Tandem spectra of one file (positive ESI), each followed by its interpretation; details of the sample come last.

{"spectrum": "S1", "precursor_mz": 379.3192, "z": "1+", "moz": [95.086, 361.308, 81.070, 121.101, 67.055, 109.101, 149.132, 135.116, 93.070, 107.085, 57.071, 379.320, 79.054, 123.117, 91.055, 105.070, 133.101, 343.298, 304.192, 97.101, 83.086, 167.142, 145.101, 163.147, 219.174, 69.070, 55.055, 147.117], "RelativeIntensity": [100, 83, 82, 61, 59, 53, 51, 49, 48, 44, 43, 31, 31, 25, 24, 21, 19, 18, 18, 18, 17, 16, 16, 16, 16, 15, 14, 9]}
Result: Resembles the [M+H]+ spectrum of FA 20:2 (m/z 309.2788); the precursor differs by +C4H6O. Ion C24H43O3+, neutral C24H42O3. The link is tentative. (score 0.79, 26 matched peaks). RT 9.0 min.
Peak formulas, by exact mass: 67.055 = C5H7+ | 79.054 = C6H7+ | 81.070 = C6H9+ | 83.086 = C6H11+ | 91.055 = C7H7+ | 93.070 = C7H9+ | 95.086 = C7H11+ | 97.101 = C7H13+ | 105.070 = C8H9+ | 107.085 = C8H11+ | 109.101 = C8H13+ | 121.101 = C9H13+ | 123.117 = C9H15+ | 133.101 = C10H13+ | 135.116 = C10H15+ | 147.117 = C11H15+ | 149.132 = C11H17+ | 163.147 = C12H19+ | 167.142 = C11H19O+ | 219.174 = C15H23O+ | 343.298 = C24H39O+ | 361.308 = C24H41O2+ | 379.320 = precursor

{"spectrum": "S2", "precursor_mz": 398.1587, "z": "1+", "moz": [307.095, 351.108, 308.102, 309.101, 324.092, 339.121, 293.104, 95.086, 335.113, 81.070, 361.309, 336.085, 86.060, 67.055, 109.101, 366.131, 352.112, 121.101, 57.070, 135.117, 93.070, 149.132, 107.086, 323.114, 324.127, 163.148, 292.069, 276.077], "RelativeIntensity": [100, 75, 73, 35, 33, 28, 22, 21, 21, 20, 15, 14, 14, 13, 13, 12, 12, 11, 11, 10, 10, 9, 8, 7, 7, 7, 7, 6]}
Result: C22H24NO6+; most likely C22H23NO6 as [M+H]+. No structure assigned. RT 9.0 min.
Peak formulas, by exact mass: 57.070 = C4H9+ | 67.055 = C5H7+ | 81.070 = C6H9+ | 86.060 = C4H8NO+ | 93.070 = C7H9+ | 95.086 = C7H11+ | 107.086 = C8H11+ | 109.101 = C8H13+ | 121.101 = C9H13+ | 135.117 = C10H15+ | 149.132 = C11H17+ | 163.148 = C12H19+ | 293.104 = C18H15NO3+• | 307.095 = C19H15O4+ | 309.101 = C18H15NO4+• | 335.113 = C20H17NO4+• | 336.085 = C19H14NO5+ | 351.108 = C20H17NO5+•

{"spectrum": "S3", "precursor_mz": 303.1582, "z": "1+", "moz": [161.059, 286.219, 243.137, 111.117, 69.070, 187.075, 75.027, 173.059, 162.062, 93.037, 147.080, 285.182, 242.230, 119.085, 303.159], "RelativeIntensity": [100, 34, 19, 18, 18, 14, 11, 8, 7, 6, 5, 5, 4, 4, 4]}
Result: Composition C18H23O4+; not identified further. RT 9.0 min.
Peak formulas, by exact mass: 69.070 = C5H9+ | 111.117 = C8H15+ | 119.085 = C9H11+ | 147.080 = C10H11O+ | 161.059 = C10H9O2+ | 173.059 = C11H9O2+ | 187.075 = C12H11O2+ | 243.137 = C16H19O2+ | 303.159 = precursor

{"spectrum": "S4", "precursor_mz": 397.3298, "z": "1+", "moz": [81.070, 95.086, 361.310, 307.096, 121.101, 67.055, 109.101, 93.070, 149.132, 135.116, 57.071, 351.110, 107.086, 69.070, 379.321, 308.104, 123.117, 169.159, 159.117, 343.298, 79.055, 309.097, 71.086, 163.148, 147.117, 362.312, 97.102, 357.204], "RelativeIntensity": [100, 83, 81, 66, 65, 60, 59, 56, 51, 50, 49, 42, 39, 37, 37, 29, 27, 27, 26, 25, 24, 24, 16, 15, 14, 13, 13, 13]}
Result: Composition C24H45O4+; not identified further. RT 9.2 min.
Peak formulas, by exact mass: 57.071 = C4H9+ | 67.055 = C5H7+ | 69.070 = C5H9+ | 71.086 = C5H11+ | 79.055 = C6H7+ | 81.070 = C6H9+ | 93.070 = C7H9+ | 95.086 = C7H11+ | 97.102 = C7H13+ | 107.086 = C8H11+ | 109.101 = C8H13+ | 121.101 = C9H13+ | 123.117 = C9H15+ | 135.116 = C10H15+ | 147.117 = C11H15+ | 149.132 = C11H17+ | 159.117 = C12H15+ | 163.148 = C12H19+ | 169.159 = C11H21O+ | 343.298 = C24H39O+ | 361.310 = C24H41O2+ | 379.321 = C24H43O3+

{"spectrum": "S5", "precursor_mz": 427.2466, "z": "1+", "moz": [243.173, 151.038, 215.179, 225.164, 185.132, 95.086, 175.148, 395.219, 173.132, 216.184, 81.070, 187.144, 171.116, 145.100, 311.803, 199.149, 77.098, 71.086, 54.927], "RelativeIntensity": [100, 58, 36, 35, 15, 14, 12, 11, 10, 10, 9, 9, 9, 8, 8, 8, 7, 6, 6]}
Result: Composition C26H35O5+; not identified further. RT 9.2 min.
Peak formulas, by exact mass: 71.086 = C5H11+ | 81.070 = C6H9+ | 95.086 = C7H11+ | 151.038 = C8H7O3+ | 171.116 = C13H15+ | 173.132 = C13H17+ | 175.148 = C13H19+ | 185.132 = C14H17+ | 199.149 = C15H19+ | 215.179 = C16H23+ | 225.164 = C17H21+ | 243.173 = C17H23O+

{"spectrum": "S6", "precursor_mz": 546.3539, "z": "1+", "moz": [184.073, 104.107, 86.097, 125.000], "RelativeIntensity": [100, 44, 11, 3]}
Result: LPC 20:3, C28H52NO7P, [M+H]+; lysophosphatidylcholine by its class-specific fragments. RT 9.2 min.
Peak formulas, by exact mass: 86.097 = C5H12N+ | 104.107 = C5H14NO+ | 184.073 = C5H15NO4P+

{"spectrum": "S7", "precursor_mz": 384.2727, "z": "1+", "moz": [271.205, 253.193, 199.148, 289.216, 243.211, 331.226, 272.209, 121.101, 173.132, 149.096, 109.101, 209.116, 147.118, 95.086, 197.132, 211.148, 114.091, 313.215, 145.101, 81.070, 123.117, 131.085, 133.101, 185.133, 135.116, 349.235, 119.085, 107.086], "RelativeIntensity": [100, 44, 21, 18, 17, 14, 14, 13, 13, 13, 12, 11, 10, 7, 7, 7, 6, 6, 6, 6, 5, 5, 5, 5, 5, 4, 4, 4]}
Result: C21H38NO5+; most likely C21H34O5 as [M+NH4]+. No structure assigned. Class: Prenol lipids. RT 9.2 min.
Peak formulas, by exact mass: 81.070 = C6H9+ | 95.086 = C7H11+ | 107.086 = C8H11+ | 109.101 = C8H13+ | 119.085 = C9H11+ | 121.101 = C9H13+ | 123.117 = C9H15+ | 131.085 = C10H11+ | 133.101 = C10H13+ | 135.116 = C10H15+ | 145.101 = C11H13+ | 147.118 = C11H15+ | 149.096 = C10H13O+ | 173.132 = C13H17+ | 185.133 = C14H17+ | 197.132 = C15H17+ | 199.148 = C15H19+ | 209.116 = C12H17O3+ | 211.148 = C16H19+ | 243.211 = C18H27+ | 271.205 = C19H27O+ | 289.216 = C19H29O2+ | 313.215 = C21H29O2+ | 331.226 = C21H31O3+
Ranked candidates for C21H34O5 [M+NH4]+: 0.09 COC(=O)C1(C)CCCC2(C)C1CCC1(O)C2CC(O)C2(C(C)C)OC12 | 0.07 COC(=O)C1(C)CCCC2(C)C1CCC1(O)C2CC2OC2(C(C)C)C1O | 0.03 COC(=O)C1(C)CCCC2(C)C1CC(O)C13OC1C(O)(C(C)C)CCC23 | 0.81 other

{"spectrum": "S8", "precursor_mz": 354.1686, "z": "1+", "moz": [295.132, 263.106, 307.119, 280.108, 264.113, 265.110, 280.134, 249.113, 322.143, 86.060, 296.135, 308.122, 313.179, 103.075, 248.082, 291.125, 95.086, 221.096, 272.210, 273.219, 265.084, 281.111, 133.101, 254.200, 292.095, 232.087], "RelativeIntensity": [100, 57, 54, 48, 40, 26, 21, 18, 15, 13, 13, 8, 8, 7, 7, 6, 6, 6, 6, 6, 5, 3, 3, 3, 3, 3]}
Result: Composition C21H24NO4+; not identified further. Class: Aporphines. RT 9.2 min.
Peak formulas, by exact mass: 86.060 = C4H8NO+ | 95.086 = C7H11+ | 103.075 = C5H11O2+ | 221.096 = C16H13O+ | 263.106 = C18H15O2+ | 265.110 = C17H15NO2+• | 280.108 = C18H16O3+• | 280.134 = C18H18NO2+ | 295.132 = C19H19O3+ | 307.119 = C19H17NO3+• | 322.143 = C20H20NO3+

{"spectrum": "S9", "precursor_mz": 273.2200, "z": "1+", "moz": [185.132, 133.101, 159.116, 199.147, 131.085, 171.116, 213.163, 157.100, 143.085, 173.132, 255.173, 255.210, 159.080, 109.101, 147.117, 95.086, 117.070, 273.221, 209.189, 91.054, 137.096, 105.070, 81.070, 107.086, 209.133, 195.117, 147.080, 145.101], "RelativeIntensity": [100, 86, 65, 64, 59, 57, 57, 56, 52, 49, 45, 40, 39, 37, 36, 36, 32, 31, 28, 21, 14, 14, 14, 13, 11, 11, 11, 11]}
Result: Composition C19H29O+; not identified further. Class: Prenol lipids. RT 9.2 min.
Peak formulas, by exact mass: 81.070 = C6H9+ | 91.054 = C7H7+ | 95.086 = C7H11+ | 105.070 = C8H9+ | 107.086 = C8H11+ | 109.101 = C8H13+ | 117.070 = C9H9+ | 131.085 = C10H11+ | 133.101 = C10H13+ | 137.096 = C9H13O+ | 143.085 = C11H11+ | 145.101 = C11H13+ | 147.080 = C10H11O+ | 147.117 = C11H15+ | 157.100 = C12H13+ | 159.080 = C11H11O+ | 159.116 = C12H15+ | 171.116 = C13H15+ | 173.132 = C13H17+ | 185.132 = C14H17+ | 199.147 = C15H19+ | 209.189 = C14H25O+ | 213.163 = C16H21+ | 255.210 = C19H27+ | 273.221 = precursor

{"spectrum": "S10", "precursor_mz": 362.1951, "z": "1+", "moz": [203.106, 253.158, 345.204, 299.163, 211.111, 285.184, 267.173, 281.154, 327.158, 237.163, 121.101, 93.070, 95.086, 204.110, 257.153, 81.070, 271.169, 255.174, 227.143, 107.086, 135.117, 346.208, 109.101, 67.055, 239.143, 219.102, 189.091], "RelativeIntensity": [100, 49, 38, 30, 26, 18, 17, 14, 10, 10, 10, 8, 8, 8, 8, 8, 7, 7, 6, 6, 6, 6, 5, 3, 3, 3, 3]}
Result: C20H28NO5+; most likely C20H24O5 as [M+NH4]+. No structure assigned. RT 9.2 min.
Peak formulas, by exact mass: 81.070 = C6H9+ | 93.070 = C7H9+ | 95.086 = C7H11+ | 107.086 = C8H11+ | 109.101 = C8H13+ | 121.101 = C9H13+ | 135.117 = C10H15+ | 203.106 = C13H15O2+ | 211.111 = C15H15O+ | 227.143 = C16H19O+ | 237.163 = C18H21+ | 253.158 = C18H21O+ | 255.174 = C18H23O+ | 257.153 = C17H21O2+ | 267.173 = C19H23O+ | 271.169 = C18H23O2+ | 281.154 = C19H21O2+ | 285.184 = C19H25O2+ | 299.163 = C19H23O3+ | 327.158 = C20H23O4+

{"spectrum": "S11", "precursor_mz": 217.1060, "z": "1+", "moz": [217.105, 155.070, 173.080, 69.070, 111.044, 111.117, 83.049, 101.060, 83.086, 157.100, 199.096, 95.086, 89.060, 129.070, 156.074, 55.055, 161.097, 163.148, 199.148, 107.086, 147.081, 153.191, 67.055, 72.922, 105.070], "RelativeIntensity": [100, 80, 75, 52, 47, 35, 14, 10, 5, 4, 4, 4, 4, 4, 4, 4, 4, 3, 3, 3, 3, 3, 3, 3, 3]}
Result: Not annotated. RT 9.2 min.

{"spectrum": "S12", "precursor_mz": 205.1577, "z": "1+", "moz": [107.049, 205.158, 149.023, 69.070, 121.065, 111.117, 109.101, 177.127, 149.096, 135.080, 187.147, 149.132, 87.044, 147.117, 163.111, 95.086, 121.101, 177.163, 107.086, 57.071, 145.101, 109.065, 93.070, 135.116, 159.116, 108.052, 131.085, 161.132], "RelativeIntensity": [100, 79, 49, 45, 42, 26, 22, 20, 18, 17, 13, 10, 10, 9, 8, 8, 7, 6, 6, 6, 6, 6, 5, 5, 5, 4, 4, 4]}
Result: Composition C14H21O+; not identified further. RT 9.3 min.
Peak formulas, by exact mass: 57.071 = C4H9+ | 69.070 = C5H9+ | 93.070 = C7H9+ | 95.086 = C7H11+ | 107.049 = C7H7O+ | 107.086 = C8H11+ | 109.065 = C7H9O+ | 109.101 = C8H13+ | 111.117 = C8H15+ | 121.065 = C8H9O+ | 121.101 = C9H13+ | 131.085 = C10H11+ | 135.080 = C9H11O+ | 135.116 = C10H15+ | 145.101 = C11H13+ | 147.117 = C11H15+ | 149.096 = C10H13O+ | 149.132 = C11H17+ | 159.116 = C12H15+ | 161.132 = C12H17+ | 163.111 = C11H15O+ | 177.127 = C12H17O+ | 177.163 = C13H21+ | 187.147 = C14H19+ | 205.158 = precursor

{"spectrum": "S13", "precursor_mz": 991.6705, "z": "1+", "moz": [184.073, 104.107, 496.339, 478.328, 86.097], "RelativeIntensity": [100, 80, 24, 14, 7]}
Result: Composition C48H101N2O14P2+; not identified further. Class: Glycerophospholipids. RT 9.3 min.
Peak formulas, by exact mass: 86.097 = C5H12N+ | 104.107 = C5H14NO+ | 184.073 = C5H15NO4P+ | 478.328 = C24H49NO6P+ | 496.339 = C24H51NO7P+

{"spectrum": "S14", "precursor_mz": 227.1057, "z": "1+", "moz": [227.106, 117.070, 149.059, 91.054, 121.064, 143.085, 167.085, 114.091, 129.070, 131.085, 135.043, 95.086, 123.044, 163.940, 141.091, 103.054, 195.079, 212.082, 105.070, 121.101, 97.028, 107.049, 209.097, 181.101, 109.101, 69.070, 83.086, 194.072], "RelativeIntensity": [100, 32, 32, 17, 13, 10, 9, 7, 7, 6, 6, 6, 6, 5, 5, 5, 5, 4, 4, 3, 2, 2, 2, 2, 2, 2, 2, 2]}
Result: Composition C15H15O2+; not identified further. RT 9.3 min.
Peak formulas, by exact mass: 69.070 = C5H9+ | 91.054 = C7H7+ | 95.086 = C7H11+ | 97.028 = C5H5O2+ | 103.054 = C8H7+ | 105.070 = C8H9+ | 107.049 = C7H7O+ | 117.070 = C9H9+ | 121.064 = C8H9O+ | 123.044 = C7H7O2+ | 129.070 = C10H9+ | 131.085 = C10H11+ | 135.043 = C8H7O2+ | 143.085 = C11H11+ | 149.059 = C9H9O2+ | 167.085 = C13H11+ | 181.101 = C14H13+ | 209.097 = C15H13O+ | 212.082 = C14H12O2+• | 227.106 = precursor

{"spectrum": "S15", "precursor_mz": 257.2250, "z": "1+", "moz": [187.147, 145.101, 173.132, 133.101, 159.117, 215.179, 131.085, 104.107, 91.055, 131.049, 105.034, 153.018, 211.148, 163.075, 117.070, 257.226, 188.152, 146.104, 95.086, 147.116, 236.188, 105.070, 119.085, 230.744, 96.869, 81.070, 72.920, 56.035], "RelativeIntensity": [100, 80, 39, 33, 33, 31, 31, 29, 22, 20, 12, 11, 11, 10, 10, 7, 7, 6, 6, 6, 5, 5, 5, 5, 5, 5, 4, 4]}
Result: Composition C19H29+; not identified further. RT 9.3 min.
Peak formulas, by exact mass: 81.070 = C6H9+ | 91.055 = C7H7+ | 95.086 = C7H11+ | 105.070 = C8H9+ | 117.070 = C9H9+ | 119.085 = C9H11+ | 131.085 = C10H11+ | 133.101 = C10H13+ | 145.101 = C11H13+ | 147.116 = C11H15+ | 159.117 = C12H15+ | 173.132 = C13H17+ | 187.147 = C14H19+ | 215.179 = C16H23+ | 257.226 = precursor

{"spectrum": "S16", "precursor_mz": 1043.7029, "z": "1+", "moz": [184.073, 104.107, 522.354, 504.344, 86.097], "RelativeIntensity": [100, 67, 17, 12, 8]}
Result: Composition C52H105N2O14P2+; not identified further. Class: Glycerophospholipids. RT 9.4 min.
Peak formulas, by exact mass: 86.097 = C5H12N+ | 104.107 = C5H14NO+ | 184.073 = C5H15NO4P+ | 504.344 = C26H51NO6P+

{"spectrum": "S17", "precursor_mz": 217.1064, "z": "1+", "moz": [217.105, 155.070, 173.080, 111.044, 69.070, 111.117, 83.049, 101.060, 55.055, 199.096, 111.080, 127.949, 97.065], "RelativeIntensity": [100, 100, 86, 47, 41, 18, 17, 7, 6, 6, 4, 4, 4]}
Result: Unassigned. RT 9.4 min.

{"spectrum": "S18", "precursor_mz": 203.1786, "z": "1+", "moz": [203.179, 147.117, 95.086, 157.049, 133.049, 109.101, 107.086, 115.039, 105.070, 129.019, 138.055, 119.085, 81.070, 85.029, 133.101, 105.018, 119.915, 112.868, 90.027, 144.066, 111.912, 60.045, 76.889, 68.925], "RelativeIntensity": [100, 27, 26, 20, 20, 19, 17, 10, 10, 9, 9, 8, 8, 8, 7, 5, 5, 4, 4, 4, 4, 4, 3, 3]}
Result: Composition C15H23+; not identified further. RT 9.5 min.
Peak formulas, by exact mass: 81.070 = C6H9+ | 95.086 = C7H11+ | 105.070 = C8H9+ | 107.086 = C8H11+ | 109.101 = C8H13+ | 119.085 = C9H11+ | 133.101 = C10H13+ | 147.117 = C11H15+ | 203.179 = precursor

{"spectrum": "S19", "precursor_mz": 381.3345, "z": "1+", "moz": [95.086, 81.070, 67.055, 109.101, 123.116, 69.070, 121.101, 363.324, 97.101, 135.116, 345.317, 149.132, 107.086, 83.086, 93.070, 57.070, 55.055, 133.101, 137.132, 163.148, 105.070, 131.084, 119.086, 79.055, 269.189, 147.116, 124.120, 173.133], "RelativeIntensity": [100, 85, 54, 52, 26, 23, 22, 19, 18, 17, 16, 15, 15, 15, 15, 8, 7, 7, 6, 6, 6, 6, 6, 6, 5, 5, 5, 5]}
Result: Composition C24H45O3+; not identified further. Class: Fatty Acyls. RT 9.5 min.
Peak formulas, by exact mass: 55.055 = C4H7+ | 57.070 = C4H9+ | 67.055 = C5H7+ | 69.070 = C5H9+ | 79.055 = C6H7+ | 81.070 = C6H9+ | 83.086 = C6H11+ | 93.070 = C7H9+ | 95.086 = C7H11+ | 97.101 = C7H13+ | 105.070 = C8H9+ | 107.086 = C8H11+ | 109.101 = C8H13+ | 119.086 = C9H11+ | 121.101 = C9H13+ | 123.116 = C9H15+ | 131.084 = C10H11+ | 133.101 = C10H13+ | 135.116 = C10H15+ | 137.132 = C10H17+ | 147.116 = C11H15+ | 149.132 = C11H17+ | 163.148 = C12H19+ | 173.133 = C13H17+ | 363.324 = C24H43O2+

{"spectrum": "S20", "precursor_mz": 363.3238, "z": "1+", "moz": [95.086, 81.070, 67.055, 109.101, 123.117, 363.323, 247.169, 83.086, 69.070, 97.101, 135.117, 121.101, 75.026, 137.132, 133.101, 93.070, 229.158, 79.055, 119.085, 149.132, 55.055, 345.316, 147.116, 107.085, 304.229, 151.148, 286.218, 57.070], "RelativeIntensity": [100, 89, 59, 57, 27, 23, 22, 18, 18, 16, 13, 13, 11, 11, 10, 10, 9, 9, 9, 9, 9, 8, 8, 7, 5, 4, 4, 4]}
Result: Composition C24H43O2+; not identified further. Class: Fatty Acyls. May be an in-source fragment of S19. RT 9.5 min.
Peak formulas, by exact mass: 55.055 = C4H7+ | 57.070 = C4H9+ | 67.055 = C5H7+ | 69.070 = C5H9+ | 79.055 = C6H7+ | 81.070 = C6H9+ | 83.086 = C6H11+ | 93.070 = C7H9+ | 95.086 = C7H11+ | 97.101 = C7H13+ | 107.085 = C8H11+ | 109.101 = C8H13+ | 119.085 = C9H11+ | 121.101 = C9H13+ | 123.117 = C9H15+ | 133.101 = C10H13+ | 135.117 = C10H15+ | 137.132 = C10H17+ | 147.116 = C11H15+ | 149.132 = C11H17+ | 151.148 = C11H19+ | 345.316 = C24H41O+ | 363.323 = precursor

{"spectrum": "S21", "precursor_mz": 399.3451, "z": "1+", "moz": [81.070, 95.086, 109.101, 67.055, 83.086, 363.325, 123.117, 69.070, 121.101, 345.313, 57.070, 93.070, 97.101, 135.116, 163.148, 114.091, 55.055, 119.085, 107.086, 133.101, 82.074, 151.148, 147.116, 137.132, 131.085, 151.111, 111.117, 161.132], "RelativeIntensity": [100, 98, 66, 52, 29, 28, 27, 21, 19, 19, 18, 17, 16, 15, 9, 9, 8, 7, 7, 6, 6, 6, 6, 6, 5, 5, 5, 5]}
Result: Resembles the [M+H]+ spectrum of FA 18:1;O2 (m/z 315.2530); the precursor differs by +C6H12. So [M+H]+ of C24H46O4. Suggests C6H12 more (longer chain). The scaffold is a hypothesis. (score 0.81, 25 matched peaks). RT 9.5 min.
Peak formulas, by exact mass: 55.055 = C4H7+ | 57.070 = C4H9+ | 67.055 = C5H7+ | 69.070 = C5H9+ | 81.070 = C6H9+ | 83.086 = C6H11+ | 93.070 = C7H9+ | 95.086 = C7H11+ | 97.101 = C7H13+ | 107.086 = C8H11+ | 109.101 = C8H13+ | 119.085 = C9H11+ | 121.101 = C9H13+ | 123.117 = C9H15+ | 131.085 = C10H11+ | 135.116 = C10H15+ | 137.132 = C10H17+ | 147.116 = C11H15+ | 151.148 = C11H19+ | 163.148 = C12H19+ | 363.325 = C24H43O2+

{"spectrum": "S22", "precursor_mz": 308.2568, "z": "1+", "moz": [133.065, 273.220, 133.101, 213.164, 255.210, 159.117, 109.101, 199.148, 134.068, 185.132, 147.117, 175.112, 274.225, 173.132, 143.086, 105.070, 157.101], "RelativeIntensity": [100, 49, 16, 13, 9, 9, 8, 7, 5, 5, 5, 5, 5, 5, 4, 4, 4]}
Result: C19H34NO2+; most likely C19H30O2 as [M+NH4]+. No structure assigned. RT 9.6 min.
Peak formulas, by exact mass: 105.070 = C8H9+ | 109.101 = C8H13+ | 133.065 = C9H9O+ | 133.101 = C10H13+ | 143.086 = C11H11+ | 147.117 = C11H15+ | 159.117 = C12H15+ | 213.164 = C16H21+ | 255.210 = C19H27+ | 273.220 = C19H29O+

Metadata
The study covers: Bacteria, Fungi
MS platform: Q Exactive Plus
Sample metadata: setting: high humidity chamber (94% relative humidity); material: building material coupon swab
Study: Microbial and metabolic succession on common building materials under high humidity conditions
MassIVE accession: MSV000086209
